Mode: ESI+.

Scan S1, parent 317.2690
69.070: 0.789 C5H9+
81.070: 0.547 C6H9+
83.086: 0.884 C6H11+
95.086: 0.555 C7H11+
97.101: 1.000 C7H13+
109.101: 0.368 C8H13+
111.117: 0.462 C8H15+
245.227: 0.432 C18H29+
263.237: 0.516 C18H31O+
281.248: 0.350 C18H33O2+
Best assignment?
C18H37O4+; most likely C18H36O4 as [M+H]+. No structure assigned. tR 4.3 min.

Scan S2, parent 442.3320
69.070: 0.305 C5H9+
81.070: 0.521 C6H9+
95.086: 0.457 C7H11+
107.086: 0.267 C8H11+
109.101: 0.360 C8H13+
120.081: 0.869 C8H10N+
121.101: 0.309
123.117: 0.240 C9H15+
165.091: 1.000 C10H13O2+
180.102: 0.694 C10H14NO2+
Best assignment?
C28H44NO3+; most likely C28H43NO3 as [M+H]+. No structure assigned. tR 7.0 min.

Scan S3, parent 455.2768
57.070: 0.057 C4H9+
69.070: 0.096 C5H9+
81.070: 0.053 C6H9+
83.086: 0.068 C6H11+
97.101: 0.066 C7H13+
98.984: 0.422 H4O4P+
109.101: 0.114 C8H13+
155.011: 1.000 C3H8O5P+
173.021: 0.130 C3H10O6P+
229.048: 0.141 C6H14O7P+
Identity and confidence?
The ion is C21H44O8P+. Class: Glycerophospholipids. tR 5.2 min.

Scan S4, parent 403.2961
79.055: 0.283 C6H7+
93.070: 0.231 C7H9+
109.101: 0.225 C8H13+
114.091: 0.231 C6H12NO+
121.101: 0.238
171.081: 0.480 C12H11O+
185.096: 0.555 C13H13O+
255.175: 1.000 C18H23O+
256.178: 0.205
385.286: 0.265 C24H37N2O2+
What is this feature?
Best ion formula, uncertain: C24H39N2O3+. tR 5.1 min.

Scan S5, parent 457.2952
81.070: 0.396 C6H9+
93.070: 0.182 C7H9+
95.086: 0.541 C7H11+
107.086: 0.214 C8H11+
109.101: 0.411 C8H13+
121.101: 0.202
123.117: 0.362 C9H15+
141.055: 0.161 C7H9O3+
151.112: 0.172 C10H15O+
167.070: 1.000 C9H11O3+
What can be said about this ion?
Best ion formula, uncertain: C28H41O5+. tR 6.1 min.

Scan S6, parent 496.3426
89.060: 1.000
104.107: 0.276 C5H14NO+
109.101: 0.132 C8H13+
133.086: 0.494
135.117: 0.147 C10H15+
155.011: 0.194 C3H8O5P+
177.112: 0.132
184.074: 0.310 C5H15NO4P+
187.075: 0.160 C12H11O2+
283.176: 0.429
Which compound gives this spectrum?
The ion is C24H51NO7P+. Class: Glycerophospholipids. tR 6.5 min.

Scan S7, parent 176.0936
82.053: 0.796
94.053: 0.310 C5H6N2+•
95.061: 0.672 C5H7N2+
134.071: 0.732 C7H8N3+
135.067: 0.263 C6H7N4+
135.079: 1.000 C7H9N3+•
136.087: 0.567 C7H10N3+
137.082: 0.580 C6H9N4+
161.082: 0.460
176.094: 0.381 C8H10N5+ (precursor)
Which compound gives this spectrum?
The ion is C8H10N5+. tR 7.5 min.

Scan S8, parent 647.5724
62.061: 1.000 C2H8NO+
81.070: 0.088 C6H9+
95.086: 0.067 C7H11+
306.280: 0.046 C20H36NO+
307.264: 0.042 C20H35O2+
324.290: 0.509 C20H38NO2+
325.294: 0.113
345.238: 0.463
346.242: 0.497
347.244: 0.109
Annotation?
The ion is C40H75N2O4+. tR 5.8 min.

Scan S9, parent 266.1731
57.034: 0.051 C3H5O+
69.070: 0.053 C5H9+
73.029: 0.064 C3H5O2+
90.977: 0.094
98.984: 0.154
121.101: 0.045
123.081: 0.059 C8H11O+
133.086: 0.042
183.092: 0.053
266.173: 1.000 C13H25NNaO3+ (precursor)
Best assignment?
The ion is C13H25NNaO3+. This ion alone may not settle the call. tR 6.9 min.

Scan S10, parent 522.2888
81.070: 0.086 C6H9+
93.070: 0.063 C7H9+
104.107: 0.142 C5H14NO+
107.086: 0.067 C8H11+
121.101: 0.070
126.022: 0.147 C2H8NO3S+
149.096: 0.073 C10H13O+
165.091: 1.000 C10H13O2+
166.095: 0.117
184.074: 0.186 C9H12O4+•
Annotation?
The ion is C28H44NO6S+. tR 4.7 min.

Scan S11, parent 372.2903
62.061: 0.600 C2H8NO+
67.055: 0.200 C5H7+
81.070: 0.360 C6H9+
93.070: 0.200 C7H9+
95.086: 0.323 C7H11+
107.086: 0.192 C8H11+
109.101: 0.235 C8H13+
149.096: 1.000 C10H13O+
163.076: 0.197 C10H11O2+
293.211: 0.219
Identity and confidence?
Fragments are those of a N-acylethanolamine. Mass fits NAE 22:6, C24H37NO2, as [M+H]+. tR 5.8 min.

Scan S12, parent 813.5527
145.101: 0.137 C11H13+
159.117: 0.201 C12H15+
271.169: 0.252 C18H23O2+
317.228: 0.150 C24H29+
335.237: 0.326 C24H31O+
353.248: 1.000 C24H33O2+
355.264: 0.501 C24H35O2+
371.259: 0.867 C24H35O3+
373.274: 0.374 C24H37O3+
389.269: 0.282 C24H37O4+
What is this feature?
The ion is C48H77O10+. tR 3.9 min.
Chance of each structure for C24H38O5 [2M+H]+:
CC(CCC(=O)O)C1CCC2C3C(O)C(=O)C4CC(O)CCC4(C)C3CCC12C 14%
other 86%

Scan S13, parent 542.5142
60.045: 0.701 C2H6NO+
67.055: 0.343 C5H7+
81.070: 0.540 C6H9+
83.086: 0.279 C6H11+
95.086: 0.412 C7H11+
97.101: 0.281 C7H13+
109.101: 0.311 C8H13+
252.269: 0.612 C17H34N+
270.279: 1.000 C17H36NO+
524.504: 0.723 C33H66NO3+
Annotation?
C33H68NO4+; most likely C33H67NO4 as [M+H]+. No structure assigned. Class: Sphingolipids. tR 8.0 min.

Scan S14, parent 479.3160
81.070: 0.090 C6H9+
93.070: 0.066 C7H9+
95.086: 0.099 C7H11+
107.086: 0.086 C8H11+
109.101: 0.149 C8H13+
127.112: 0.084 C8H15O+
135.117: 0.161 C10H15+
153.128: 0.067 C10H17O+
165.091: 1.000 C10H13O2+
187.076: 0.229 C12H11O2+
Annotation?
Best ion formula, uncertain: C31H43O4+. This ion alone may not settle the call. tR 6.5 min.

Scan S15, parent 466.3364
75.027: 1.000 C3H7S+
92.053: 0.195 C3H10NS+
107.086: 0.055 C8H11+
135.117: 0.067 C10H15+
174.095: 0.072 C8H16NOS+
215.180: 0.088 C16H23+
321.258: 0.076 C24H33+
339.269: 0.102 C24H35O+
430.314: 0.440 C27H44NOS+
431.318: 0.145
Identity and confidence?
C27H48NO3S+; most likely C27H47NO3S as [M+H]+. No structure assigned. tR 4.9 min.
Chance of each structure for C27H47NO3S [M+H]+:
CSCCNC(=O)CCC(C)C1CCC2C3CCC4CC(O)CCC4(C)C3CC(O)C12C 16%
CSCCNC(=O)CCC(C)C1CCC2C3C(O)CC4CC(O)CCC4(C)C3CCC12C 11%
CSCCNC(=O)CCC(C)C1CCC2C3CC(O)C4CC(O)CCC4(C)C3CCC12C (in silico) 3%
other 70%

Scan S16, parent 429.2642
81.070: 0.643 C6H9+
85.029: 0.330 C4H5O2+
95.086: 0.338 C7H11+
107.086: 0.298 C8H11+
109.065: 0.244 C7H9O+
109.101: 0.304 C8H13+
121.101: 0.242
135.117: 0.464 C10H15+
141.091: 0.317 C8H13O2+
167.070: 1.000 C9H11O3+
What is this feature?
Precursor ion composition C26H37O5+; no structure assigned. tR 6.0 min.

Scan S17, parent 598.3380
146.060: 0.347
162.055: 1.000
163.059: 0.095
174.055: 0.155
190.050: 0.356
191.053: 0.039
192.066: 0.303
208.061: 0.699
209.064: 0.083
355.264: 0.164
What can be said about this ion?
Unknown. tR 4.6 min.

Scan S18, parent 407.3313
81.070: 0.202 C6H9+
95.086: 0.135 C7H11+
107.086: 0.117 C8H11+
109.101: 0.259 C8H13+
121.101: 0.129
123.117: 0.162 C9H15+
149.096: 1.000 C10H13O+
149.133: 0.153 C11H17+
189.128: 0.465 C13H17O+
203.143: 0.141 C14H19O+
Annotation?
Best ion formula, uncertain: C29H43O+. This ion alone may not settle the call. tR 5.8 min.

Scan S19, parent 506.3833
86.097: 0.910 C5H12N+
107.086: 0.108 C8H11+
132.102: 1.000 C6H14NO2+
135.117: 0.105 C10H15+
147.117: 0.093 C11H15+
214.144: 0.103 C11H20NO3+
215.180: 0.113 C16H23+
321.258: 0.188
339.269: 0.216
470.364: 0.248 C30H48NO3+
Which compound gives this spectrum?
C30H52NO5+; most likely C30H51NO5 as [M+H]+. No structure assigned. tR 4.9 min.
Chance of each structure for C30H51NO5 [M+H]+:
leucinodeoxycholic acid, CC(C)CC(NC(=O)CCC(C)C1CCC2C3CCC4CC(O)CCC4(C)C3CC(O)C12C)C(=O)O 49%
Ile-DCA, CCC(C)C(NC(=O)CCC(C)C1CCC2C3CCC4CC(O)CCC4(C)C3CC(O)C12C)C(=O)O 11%
Leucine conjugated chenodeoxycholic acid, CC(C)CC(NC(=O)CCC(C)C1CCC2C3C(O)CC4CC(O)CCC4(C)C3CCC12C)C(=O)O 3%
other 37%

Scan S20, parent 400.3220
57.070: 0.134 C4H9+
67.055: 0.098 C5H7+
81.070: 0.141 C6H9+
95.086: 0.121 C7H11+
107.086: 0.094 C8H11+
109.101: 0.389 C8H13+
121.065: 1.000 C8H9O+
127.112: 0.862 C8H15O+
138.092: 0.212 C8H12NO+
311.294: 0.247
Identity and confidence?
The ion is C26H42NO2+. tR 6.3 min.

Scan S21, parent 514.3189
84.081: 0.070 C5H10N+
89.060: 0.129
95.086: 0.073 C7H11+
104.107: 0.340 C5H14NO+
121.101: 0.059
124.039: 1.000 C6H6NO2+
125.043: 0.068
133.086: 0.065
140.068: 0.121
355.264: 0.083 C24H35O2+
What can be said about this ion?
C30H44NO6+; most likely C30H43NO6 as [M+H]+. No structure assigned. Class: Steroids and steroid derivatives. tR 4.8 min.
Chance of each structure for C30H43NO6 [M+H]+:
CC(CCC(=O)O)C1CCC2C3C(O)CC4CC(OC(=O)c5ccncc5)CCC4(C)C3CC(O)C12C 40%
CC(CCC(=O)O)C1CCC2C3C(O)CC4CC(OC(=O)c5cccnc5)CCC4(C)C3CC(O)C12C (in silico) 6%
other 54%

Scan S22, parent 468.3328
81.070: 0.322 C6H9+
85.029: 1.000 C4H5O2+
89.060: 0.316
95.086: 0.302 C7H11+
104.107: 0.522 C5H14NO+
107.086: 0.302 C8H11+
184.074: 0.637 C9H12O4+•
355.264: 0.989 C24H35O2+
356.267: 0.346
405.312: 0.332
Which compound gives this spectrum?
Lipid: CAR 19:3;O2 (C26H45NO6, [M+H]+). tR 4.7 min.

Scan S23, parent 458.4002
69.070: 0.372 C5H9+
81.070: 1.000 C6H9+
95.086: 0.921 C7H11+
107.086: 0.517 C8H11+
109.101: 0.791 C8H13+
121.101: 0.693
123.117: 0.418 C9H15+
135.117: 0.560 C10H15+
147.117: 0.381 C11H15+
149.133: 0.447 C11H17+
Best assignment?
C30H52NO2+; most likely C30H48O2 as [M+NH4]+. No structure assigned. tR 7.1 min.

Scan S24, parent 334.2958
69.070: 0.703 C5H9+
81.070: 0.541 C6H9+
83.086: 0.816 C6H11+
95.086: 0.513 C7H11+
97.101: 0.955 C7H13+
109.101: 0.397 C8H13+
111.117: 0.461 C8H15+
245.227: 0.510 C18H29+
263.237: 0.909 C18H31O+
281.248: 1.000 C18H33O2+
What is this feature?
The ion is C18H40NO4+. tR 4.3 min.

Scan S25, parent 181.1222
57.070: 0.282 C4H9+
83.049: 0.323 C5H7O+
97.065: 0.160 C6H9O+
99.055: 0.147
100.051: 0.120
113.964: 0.544
125.060: 1.000 C7H9O2+
141.959: 0.128
163.112: 0.826 C11H15O+
181.122: 0.356 C11H17O2+ (precursor)
Best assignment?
C11H17O2+; most likely C11H16O2 as [M+H]+. No structure assigned. tR 7.1 min.
Chance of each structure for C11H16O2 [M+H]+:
Dihydroactinidiolide, CC1(C)CCCC2(C)OC(=O)C=C12 11%
2,2-dimethyl-5,6,7,8-tetrahydro-3H-chromen-4-one, CC1(C)CC(=O)C2=C(CCCC2)O1 7%
5,5-dimethyl-4-prop-2-enylcyclohexane-1,3-dione, C=CCC1C(=O)CC(=O)CC1(C)C 5%
2,2-dimethyl-4,5,6,7-tetrahydro-3H-chromen-8-one, CC1(C)CCC2=C(O1)C(=O)CCC2 3%
4-acetyl-3,5,5-trimethylcyclohex-2-en-1-one, CC(=O)C1C(C)=CC(=O)CC1(C)C 3%
other 71%

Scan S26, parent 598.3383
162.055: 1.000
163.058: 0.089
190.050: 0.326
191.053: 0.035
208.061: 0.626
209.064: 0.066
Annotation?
Unassigned. tR 4.4 min.

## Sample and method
Species: Mus musculus
Mass spectrometer: Q Exactive
Run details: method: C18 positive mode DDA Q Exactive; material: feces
Study: Maternal Infant Mouse Antibiotics
Keywords: antibiotics, milk
Accession: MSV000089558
